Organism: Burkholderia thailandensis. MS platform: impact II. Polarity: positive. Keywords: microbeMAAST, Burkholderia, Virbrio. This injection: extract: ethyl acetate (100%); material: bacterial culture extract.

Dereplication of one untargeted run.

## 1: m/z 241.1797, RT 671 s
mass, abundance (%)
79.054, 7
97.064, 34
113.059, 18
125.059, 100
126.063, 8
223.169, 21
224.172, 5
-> Ion formula C14H25O3+; adduct and structure open. Estimated probability 1.00.
Peak assignments: 223.169 C14H23O2+ (H2O lost); 125.059 C7H9O2+; 113.059 C6H9O2+; 97.064 C6H9O+; 79.054 C6H7+

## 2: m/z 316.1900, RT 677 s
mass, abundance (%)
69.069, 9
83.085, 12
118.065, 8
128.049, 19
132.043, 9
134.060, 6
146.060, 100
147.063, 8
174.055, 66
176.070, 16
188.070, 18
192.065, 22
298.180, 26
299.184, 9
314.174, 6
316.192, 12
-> Ion C19H26NO3+, likely [M+H]+ of C19H25NO3; structure open. Estimated probability 0.74.
Peak assignments: 316.192 C19H26NO3+ precursor; 298.180 C19H24NO2+ (H2O lost); 192.065 C10H10NO3+; 188.070 C11H10NO2+; 176.070 C10H10NO2+; 174.055 C10H8NO2+; 146.060 C9H8NO+; 134.060 C8H8NO+; 132.043 C8H6NO+; 128.049 C9H6N+; 118.065 C8H8N+; 83.085 C6H11+; 69.069 C5H9+

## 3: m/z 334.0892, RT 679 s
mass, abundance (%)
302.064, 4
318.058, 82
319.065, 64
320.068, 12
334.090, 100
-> Ion C20H16NO2S+, likely [M+H]+ of C20H15NO2S; structure open. Estimated probability 0.97.
Peak assignments: 334.090 C20H16NO2S+ precursor; 319.065 C19H13NO2S+•; 318.058 C19H12NO2S+ (CH4 lost); 302.064 C19H12NOS+ (CH4O lost)

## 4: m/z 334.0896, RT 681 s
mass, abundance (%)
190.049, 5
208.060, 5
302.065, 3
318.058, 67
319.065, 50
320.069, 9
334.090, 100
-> Ion C20H16NO2S+, likely [M+H]+ of C20H15NO2S; structure open. Estimated probability 0.97.
Peak assignments: 334.090 C20H16NO2S+ precursor; 319.065 C19H13NO2S+•; 318.058 C19H12NO2S+ (CH4 lost)

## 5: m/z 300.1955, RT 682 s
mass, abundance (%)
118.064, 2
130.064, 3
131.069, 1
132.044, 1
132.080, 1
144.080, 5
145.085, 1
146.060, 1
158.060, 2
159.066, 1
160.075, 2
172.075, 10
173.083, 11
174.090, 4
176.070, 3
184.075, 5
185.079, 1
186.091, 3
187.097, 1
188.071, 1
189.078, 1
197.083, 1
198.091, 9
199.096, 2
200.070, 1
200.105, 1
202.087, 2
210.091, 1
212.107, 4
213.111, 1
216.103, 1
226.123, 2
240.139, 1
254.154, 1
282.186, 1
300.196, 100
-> [M+H]+ of C19H25NO2; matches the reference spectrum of CCCCCCC=CCc1c(C)c(O)c2ccccc2[n+]1[O-].
Peak assignments: 300.196 C19H26NO2+ precursor; 282.186 C19H24NO+ (H2O lost); 240.139 C16H18NO+ (C3H8O lost); 226.123 C15H16NO+ (C4H10O lost); 212.107 C14H14NO+ (C5H12O lost); 200.105 C13H14NO+; 200.070 C12H10NO2+; 198.091 C13H12NO+; 197.083 C13H11NO+•; 189.078 C11H11NO2+•; 188.071 C11H10NO2+ from *Cc1c(C)c(O)c2ccccc2[n+]1[O-]; 186.091 C12H12NO+; 184.075 C12H10NO+; 176.070 C10H10NO2+ from *c1c(C)c(O)c2ccccc2[n+]1[O-]; 174.090 C11H12NO+; 173.083 C11H11NO+•; 172.075 C11H10NO+; 160.075 C10H10NO+; 158.060 C10H8NO+; 146.060 C9H8NO+; 144.080 C10H10N+; 132.080 C9H10N+; 132.044 C8H6NO+; 130.064 C9H8N+; 118.064 C8H8N+

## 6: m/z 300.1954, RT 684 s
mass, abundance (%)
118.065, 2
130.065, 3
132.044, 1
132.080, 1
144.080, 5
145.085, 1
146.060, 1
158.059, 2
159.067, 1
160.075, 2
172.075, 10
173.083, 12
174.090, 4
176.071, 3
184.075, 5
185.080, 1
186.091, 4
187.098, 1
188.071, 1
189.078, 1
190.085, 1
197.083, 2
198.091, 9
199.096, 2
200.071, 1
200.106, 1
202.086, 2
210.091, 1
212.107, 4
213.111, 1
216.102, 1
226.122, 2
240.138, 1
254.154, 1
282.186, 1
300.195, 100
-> [M+H]+ of C19H25NO2; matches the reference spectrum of CCCCCCC=CCc1c(C)c(O)c2ccccc2[n+]1[O-].
Peak assignments: 300.195 C19H26NO2+ precursor; 254.154 C17H20NO+ (C2H6O lost); 240.138 C16H18NO+ (C3H8O lost); 226.122 C15H16NO+ (C4H10O lost); 216.102 C13H14NO2+ from *C=CCc1c(C)c(O)c2ccccc2[n+]1[O-]; 212.107 C14H14NO+ (C5H12O lost); 202.086 C12H12NO2+ (C7H14 lost); 200.106 C13H14NO+; 200.071 C12H10NO2+; 198.091 C13H12NO+; 197.083 C13H11NO+•; 190.085 C11H12NO2+ from *Cc1c(C)c(O)c2ccccc2[n+]1[O-]; 189.078 C11H11NO2+•; 188.071 C11H10NO2+ from *Cc1c(C)c(O)c2ccccc2[n+]1[O-]; 186.091 C12H12NO+; 184.075 C12H10NO+; 176.071 C10H10NO2+ from *c1c(C)c(O)c2ccccc2[n+]1[O-]; 173.083 C11H11NO+•; 172.075 C11H10NO+; 160.075 C10H10NO+; 158.059 C10H8NO+; 146.060 C9H8NO+; 144.080 C10H10N+; 132.080 C9H10N+; 132.044 C8H6NO+; 130.065 C9H8N+; 118.065 C8H8N+

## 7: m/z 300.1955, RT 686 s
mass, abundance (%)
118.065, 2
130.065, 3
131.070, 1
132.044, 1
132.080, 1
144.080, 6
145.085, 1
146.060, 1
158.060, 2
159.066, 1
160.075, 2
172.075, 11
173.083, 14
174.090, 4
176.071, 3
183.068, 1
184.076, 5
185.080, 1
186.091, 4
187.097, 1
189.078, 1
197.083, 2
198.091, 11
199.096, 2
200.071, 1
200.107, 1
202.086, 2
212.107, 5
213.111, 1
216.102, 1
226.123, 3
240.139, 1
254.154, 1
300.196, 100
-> [M+H]+ of C19H25NO2; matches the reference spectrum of CCCCCCC=CCc1c(C)c(O)c2ccccc2[n+]1[O-].
Peak assignments: 300.196 C19H26NO2+ precursor; 226.123 C15H16NO+ (C4H10O lost); 216.102 C13H14NO2+ from *C=CCc1c(C)c(O)c2ccccc2[n+]1[O-]; 212.107 C14H14NO+ (C5H12O lost); 202.086 C12H12NO2+ (C7H14 lost); 200.107 C13H14NO+; 200.071 C12H10NO2+; 198.091 C13H12NO+; 197.083 C13H11NO+•; 189.078 C11H11NO2+•; 186.091 C12H12NO+; 184.076 C12H10NO+; 176.071 C10H10NO2+ from *c1c(C)c(O)c2ccccc2[n+]1[O-]; 173.083 C11H11NO+•; 172.075 C11H10NO+; 160.075 C10H10NO+; 158.060 C10H8NO+; 146.060 C9H8NO+; 144.080 C10H10N+; 132.080 C9H10N+; 132.044 C8H6NO+; 130.065 C9H8N+; 118.065 C8H8N+

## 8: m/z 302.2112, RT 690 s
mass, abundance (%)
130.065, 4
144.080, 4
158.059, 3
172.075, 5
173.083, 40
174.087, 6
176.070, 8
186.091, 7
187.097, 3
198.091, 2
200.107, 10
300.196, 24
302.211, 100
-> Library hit: CCCCCCCCCc1c(C)c(O)c2ccccc2[n+]1[O-]; C19H27NO2; [M+H]+.
Peak assignments: 302.211 C19H28NO2+ precursor; 200.107 C13H14NO+; 186.091 C12H12NO+; 176.070 C10H10NO2+ from *c1c(C)c(O)c2ccccc2[n+]1[O-]; 173.083 C11H11NO+•; 172.075 C11H10NO+; 158.059 C10H8NO+; 144.080 C10H10N+; 130.065 C9H8N+
